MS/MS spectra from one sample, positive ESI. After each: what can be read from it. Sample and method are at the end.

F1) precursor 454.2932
142.0268	0.02
155.0107	0.02
198.0490	0.02
216.0644	0.06 [C5H15NO6P+]
282.2801	0.11 [C18H36NO+]
283.2830	0.02
313.2745	1.00 [C19H37O3+]
314.2766	0.20
315.2801	0.02
393.2432	0.10
394.2312	0.02
436.2827	0.22 [C21H43NO6P+ (loss of H2O)]
437.2906	0.06
454.2918	0.59 [precursor]
-> [M+H]+ of LPE 16:0, C21H44NO7P (rule-based lipid annotation). The spectrum gives chain length, not branching or attachment site. Retention 5.7 min.

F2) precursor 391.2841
145.1014	0.17 [C11H13+]
147.1168	0.06
149.1320	0.06 [C11H17+]
199.1505	0.05
213.1651	0.06 [C16H21+]
215.1802	0.06 [C16H23+]
309.2578	0.58 [C23H33+ (loss of CH6O4)]
310.2622	0.11
337.2528	0.22 [C24H33O+ (loss of 3 H2O)]
355.2641	0.78 [C24H35O2+ (loss of 2 H2O)]
356.2670	0.21
373.2737	1.00 [C24H37O3+ (loss of H2O)]
374.2785	0.19
391.2832	0.27 [precursor]
-> 12-Ketolithocholic acid, C24H38O4, [M+H]+, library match (level 2). SMILES CC(CCC(=O)O)C1CCC2C3CCC4CC(O)CCC4(C)C3CC(=O)C12C. Belongs to Steroids and steroid derivatives. Retention 5.0 min.

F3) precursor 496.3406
86.0972	0.02 [C5H12N+]
104.1060	0.19
124.9993	0.03 [C2H6O4P+]
166.0630	0.01
184.0737	0.60 [C5H15NO4P+]
185.0775	0.05
258.1098	0.02
313.2717	0.03
478.2798	0.01
478.3315	0.04 [C24H49NO6P+ (loss of H2O)]
479.3397	0.02
496.3403	1.00 [precursor]
-> [M+H]+ of LPC 16:0, C24H50NO7P (rule-based lipid annotation). The spectrum gives chain length, not branching or attachment site. Retention 5.7 min.

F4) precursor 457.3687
121.1015	0.09 [C9H13+]
133.1011	0.10 [C10H13+]
135.1174	0.16 [C10H15+]
149.1333	0.14 [C11H17+]
161.1339	0.10
193.1579	0.12
195.1743	0.09 [C13H23O+]
201.1646	0.10 [C15H21+]
219.1740	0.18 [C15H23O+]
263.2009	0.21 [C17H27O2+]
421.3463	0.19 [C30H45O+ (loss of 2 H2O)]
439.3574	0.34 [C30H47O2+ (loss of H2O)]
440.3605	0.13
457.3672	1.00 [precursor]
-> Likely formula C30H48O3 ([M+H]+, ion C30H49O3+). Retention 5.6 min.

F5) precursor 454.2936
95.0864	0.02
119.0858	0.03
216.0645	0.08 [C5H15NO6P+]
263.1949	0.02
282.2782	0.08
313.2744	1.00 [C19H37O3+]
314.2755	0.21
393.2392	0.05 [C19H38O6P+ (loss of C2H7NO)]
394.2454	0.03
421.3472	0.04
436.2829	0.23 [C21H43NO6P+ (loss of H2O)]
437.2870	0.03
439.3573	0.06
454.2931	0.53 [precursor]
-> Level 3: LPE 16:0 | C21H44NO7P | [M+H]+. Branching and the place of the chain on the backbone are not determined. Retention 5.7 min.

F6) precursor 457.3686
95.0852	0.14 [C7H11+]
107.0850	0.13 [C8H11+]
109.1023	0.11 [C8H13+]
133.1019	0.13 [C10H13+]
135.1174	0.16 [C10H15+]
175.1493	0.10 [C13H19+]
193.1577	0.16
203.1793	0.15 [C15H23+]
219.1730	0.22
263.1995	0.18
421.3455	0.30 [C30H45O+ (loss of 2 H2O)]
439.3574	0.52 [C30H47O2+ (loss of H2O)]
440.3606	0.17
457.3677	1.00 [precursor]
-> Likely formula C30H48O3 ([M+H]+, ion C30H49O3+). Retention 5.6 min.

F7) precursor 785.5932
161.1329	0.02
195.1384	0.03
215.1805	0.04
221.1559	0.03
247.1697	0.03
261.1864	0.02
339.2695	0.06 [C24H35O+]
357.2796	1.00 [C24H37O2+]
358.2831	0.27
359.2865	0.03
375.2897	0.16 [C24H39O3+]
376.2937	0.04
767.5825	0.02
785.5948	0.12 [precursor]
-> Composition C48H81O8+; not identified further. Retention 5.2 min.

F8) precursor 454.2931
83.0840	0.03
151.1135	0.02
156.0177	0.03
189.1721	0.03
216.0645	0.11 [C5H15NO6P+]
282.2785	0.09 [C18H36NO+]
313.2737	1.00 [C19H37O3+]
314.2778	0.22
393.2403	0.09 [C19H38O6P+ (loss of C2H7NO)]
421.3423	0.03
436.2800	0.31
437.2869	0.10
439.3559	0.03
454.2927	0.64 [precursor]
-> Fragments are those of a lysophosphatidylethanolamine. Mass fits LPE 16:0, C21H44NO7P, as [M+H]+. The spectrum gives chain length, not branching or attachment site. Retention 5.7 min.

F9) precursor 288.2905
83.0823	0.08
109.1021	0.06 [C8H13+]
115.9616	0.07
136.9312	0.06
174.9622	0.14
188.0896	0.10
212.2427	0.08
240.2769	0.16
241.2714	0.07
252.2701	0.12 [C17H34N+ (loss of 2 H2O)]
270.2795	0.87 [C17H36NO+ (loss of H2O)]
271.2840	0.15
285.0590	0.11
288.2909	1.00 [precursor]
-> Composition C17H38NO2+; not identified further. Retention 5.2 min.

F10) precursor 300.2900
79.0517	0.06
80.0608	0.04
95.0860	0.14 [C7H11+]
121.1011	0.12 [C9H13+]
195.2177	0.04
247.0827	0.06
255.1969	0.05
264.2672	0.06
280.2621	0.08
281.1891	0.04
281.2748	0.04
282.2791	0.45 [C18H36NO+ (loss of H2O)]
283.2857	0.15
300.2889	1.00 [precursor]
-> Composition C18H38NO2+; not identified further. Retention 5.2 min.

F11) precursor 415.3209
105.0701	0.14 [C8H9+]
119.0842	0.11
147.1180	0.11 [C11H15+]
149.0603	0.96 [C9H9O2+]
159.1190	0.20
227.1810	0.13
241.1904	0.17
287.1974	0.26
373.2077	0.13
397.3110	1.00 [C27H41O2+ (loss of H2O)]
398.3191	0.48 [C27H42O2+•]
413.2238	0.14
413.2896	0.28
415.3190	0.78 [precursor]
-> Composition C27H43O3+; not identified further. Retention 5.3 min.

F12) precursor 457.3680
95.0857	0.12 [C7H11+]
109.1015	0.09 [C8H13+]
111.0802	0.11 [C7H11O+]
135.1169	0.19 [C10H15+]
149.1333	0.10 [C11H17+]
193.1577	0.12
201.1633	0.10 [C15H21+]
203.1799	0.13 [C15H23+]
219.1730	0.13
263.2001	0.16 [C17H27O2+]
421.3445	0.25
439.3576	0.33 [C30H47O2+ (loss of H2O)]
440.3604	0.12
457.3672	1.00 [precursor]
-> Likely formula C30H48O3 ([M+H]+, ion C30H49O3+). Retention 5.6 min.

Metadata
Organism or sample type: Homo sapiens
Acquired on: maXis
Preparation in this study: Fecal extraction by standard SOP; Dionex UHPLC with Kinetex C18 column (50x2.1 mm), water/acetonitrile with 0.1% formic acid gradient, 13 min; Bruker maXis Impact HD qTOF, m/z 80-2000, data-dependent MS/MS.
Material: feces
Project: Danone fermentation study
